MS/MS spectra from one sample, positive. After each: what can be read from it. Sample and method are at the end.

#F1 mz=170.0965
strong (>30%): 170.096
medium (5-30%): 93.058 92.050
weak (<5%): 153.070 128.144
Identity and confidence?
The ion is C12H12N+. Class: Benzene and substituted derivatives. Confidence 1.00. RT 511 s.
Peaks:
  92.050 C6H6N+ (loss of C6H6)
  93.058 C6H7N+•
  170.096 C12H12N+ precursor

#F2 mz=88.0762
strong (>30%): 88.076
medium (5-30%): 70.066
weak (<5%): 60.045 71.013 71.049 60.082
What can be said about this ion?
Ion C4H10NO+, likely [M+H]+ of C4H9NO; structure open. Confidence 0.97. RT 512 s.
Peaks:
  60.045 C2H6NO+ (loss of C2H4)
  60.082 C3H10N+ (loss of CO)
  70.066 C4H8N+ (loss of H2O)
  71.049 C4H7O+ (loss of NH3)
  88.076 C4H10NO+ precursor
Ranked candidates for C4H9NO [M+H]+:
  32% 2-(1-Aziridinyl)ethanol, OCCN1CC1
  6% pyrrolidin-3-ol, OC1CCNC1
  5% 3-aminobutan-2-one, CC(=O)C(C)N
  57% not listed

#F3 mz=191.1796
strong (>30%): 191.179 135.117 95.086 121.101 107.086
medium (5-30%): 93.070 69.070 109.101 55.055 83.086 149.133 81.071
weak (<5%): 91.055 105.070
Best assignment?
The ion is C14H23+. Confidence 1.00. RT 515 s.
Peaks:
  55.055 C4H7+
  69.070 C5H9+
  81.071 C6H9+
  83.086 C6H11+
  91.055 C7H7+
  93.070 C7H9+ (loss of C7H14)
  95.086 C7H11+ (loss of C7H12)
  105.070 C8H9+ (loss of C6H14)
  107.086 C8H11+ (loss of C6H12)
  109.101 C8H13+ (loss of C6H10)
  121.101 C9H13+ (loss of C5H10)
  135.117 C10H15+ (loss of C4H8)
  149.133 C11H17+ (loss of C3H6)
  191.179 C14H23+ precursor

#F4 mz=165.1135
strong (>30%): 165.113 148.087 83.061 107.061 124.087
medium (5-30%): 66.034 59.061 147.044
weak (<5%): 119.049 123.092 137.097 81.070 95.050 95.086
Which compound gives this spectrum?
The ion is C8H13N4+. Confidence 1.00. RT 520 s.
Peaks:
  59.061 C2H7N2+
  66.034 C4H4N+ (loss of C4H9N3)
  83.061 C4H7N2+ (loss of C4H6N2)
  107.061 C6H7N2+ (loss of C2H6N2)
  124.087 C6H10N3+ (loss of C2H3N)
  148.087 C8H10N3+ (loss of NH3)
  165.113 C8H13N4+ precursor

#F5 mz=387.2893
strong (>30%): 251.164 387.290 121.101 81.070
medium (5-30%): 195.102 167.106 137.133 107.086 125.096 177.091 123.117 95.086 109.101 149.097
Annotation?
The ion is C25H39O3+. Confidence 0.99. RT 521 s.
Peaks:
  81.070 C6H9+
  95.086 C7H11+
  107.086 C8H11+
  109.101 C8H13+
  121.101 C9H13+
  123.117 C9H15+
  125.096 C8H13O+
  137.133 C10H17+
  149.097 C10H13O+
  167.106 C10H15O2+
  177.091 C11H13O2+
  195.102 C11H15O3+
  251.164 C15H23O3+
  387.290 C25H39O3+ precursor

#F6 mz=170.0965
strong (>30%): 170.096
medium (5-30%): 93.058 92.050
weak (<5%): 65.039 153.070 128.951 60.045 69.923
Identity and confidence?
The ion is C12H12N+. Class: Benzene and substituted derivatives. Confidence 1.00. RT 522 s.
Peaks:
  65.039 C5H5+
  92.050 C6H6N+ (loss of C6H6)
  93.058 C6H7N+•
  153.070 C12H9+ (loss of NH3)
  170.096 C12H12N+ precursor

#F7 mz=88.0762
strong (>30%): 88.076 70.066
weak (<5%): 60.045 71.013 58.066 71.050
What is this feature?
Ion C4H10NO+, likely [M+H]+ of C4H9NO; structure open. Confidence 0.96. RT 524 s.
Peaks:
  58.066 C3H8N+ (loss of CH2O)
  60.045 C2H6NO+ (loss of C2H4)
  70.066 C4H8N+ (loss of H2O)
  71.050 C4H7O+ (loss of NH3)
  88.076 C4H10NO+ precursor
Ranked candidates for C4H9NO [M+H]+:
  9% 2-(1-Aziridinyl)ethanol, OCCN1CC1
  4% pyrrolidin-3-ol, OC1CCNC1
  87% not listed

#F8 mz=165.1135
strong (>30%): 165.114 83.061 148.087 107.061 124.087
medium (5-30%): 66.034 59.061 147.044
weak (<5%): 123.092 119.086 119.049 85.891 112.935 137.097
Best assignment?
The ion is C8H13N4+. Confidence 1.00. RT 531 s.
Peaks:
  59.061 C2H7N2+
  66.034 C4H4N+ (loss of C4H9N3)
  83.061 C4H7N2+ (loss of C4H6N2)
  107.061 C6H7N2+ (loss of C2H6N2)
  124.087 C6H10N3+ (loss of C2H3N)
  148.087 C8H10N3+ (loss of NH3)
  165.114 C8H13N4+ precursor

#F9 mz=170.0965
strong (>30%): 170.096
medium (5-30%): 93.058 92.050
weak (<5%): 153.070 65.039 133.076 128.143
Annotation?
The ion is C12H12N+. Class: Benzene and substituted derivatives. Confidence 1.00. RT 532 s.
Peaks:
  92.050 C6H6N+ (loss of C6H6)
  93.058 C6H7N+•
  170.096 C12H12N+ precursor

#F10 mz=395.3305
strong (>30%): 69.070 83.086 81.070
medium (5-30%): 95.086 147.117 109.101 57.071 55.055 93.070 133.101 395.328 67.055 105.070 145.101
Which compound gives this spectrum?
The ion is C28H43O+. Class: Steroids and steroid derivatives. Confidence 1.00. RT 534 s.
Peaks:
  55.055 C4H7+
  57.071 C4H9+
  67.055 C5H7+
  69.070 C5H9+
  81.070 C6H9+
  83.086 C6H11+
  93.070 C7H9+
  95.086 C7H11+
  105.070 C8H9+
  109.101 C8H13+
  133.101 C10H13+
  145.101 C11H13+
  147.117 C11H15+
  395.328 C28H43O+ precursor
Ranked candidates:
  11% Cerevisterol, CC(C)C(C)C=CC(C)C1CCC2C3=CC(O)C4(O)CC(O)CCC4(C)C3CCC21C as [M+H-2H2O]+
  10% CC(C)=C(C)C=CC(C)C1CCC2C3=CC=C4CC(O)CCC4(C)C3CCC21C as [M+H]+
  8% CC(C)=C(C)C=CC(C)C1CCC2C3=CC=C4CCCC(O)C4(C)C3CCC21C as [M+H]+
  71% not listed

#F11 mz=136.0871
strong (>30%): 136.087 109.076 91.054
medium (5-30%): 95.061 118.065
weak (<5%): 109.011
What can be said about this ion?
The ion is C7H10N3+. Confidence 1.00. RT 538 s.
Peaks:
  95.061 C5H7N2+ (loss of C2H3N)
  109.076 C6H9N2+ (loss of HCN)
  136.087 C7H10N3+ precursor

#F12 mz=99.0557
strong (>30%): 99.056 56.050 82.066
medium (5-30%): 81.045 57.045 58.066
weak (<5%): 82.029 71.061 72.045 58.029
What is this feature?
Ion C4H7N2O+, likely [M+H]+ of C4H6N2O; structure open. Confidence 0.91. RT 539 s.
Peaks:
  56.050 C3H6N+ (loss of HNCO)
  57.045 C2H5N2+ (loss of C2H2O)
  58.029 C2H4NO+ (loss of C2H3N)
  71.061 C3H7N2+ (loss of CO)
  72.045 C3H6NO+ (loss of HCN)
  81.045 C4H5N2+ (loss of H2O)
  82.029 C4H4NO+ (loss of NH3)
  99.056 C4H7N2O+ precursor

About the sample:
Mass spectrometer: Q Exactive Plus
Preparation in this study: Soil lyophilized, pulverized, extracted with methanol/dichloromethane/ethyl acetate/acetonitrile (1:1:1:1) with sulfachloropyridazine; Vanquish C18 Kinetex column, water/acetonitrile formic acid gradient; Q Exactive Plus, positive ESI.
Material: backyard soil
Extract: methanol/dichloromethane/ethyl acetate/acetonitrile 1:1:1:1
State: CA
Setting: city: Ladera Ranch
Method: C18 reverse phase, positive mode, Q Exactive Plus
Project: Universtiy of Oklahoma USA soils 2019
Tags: soil, citizen science
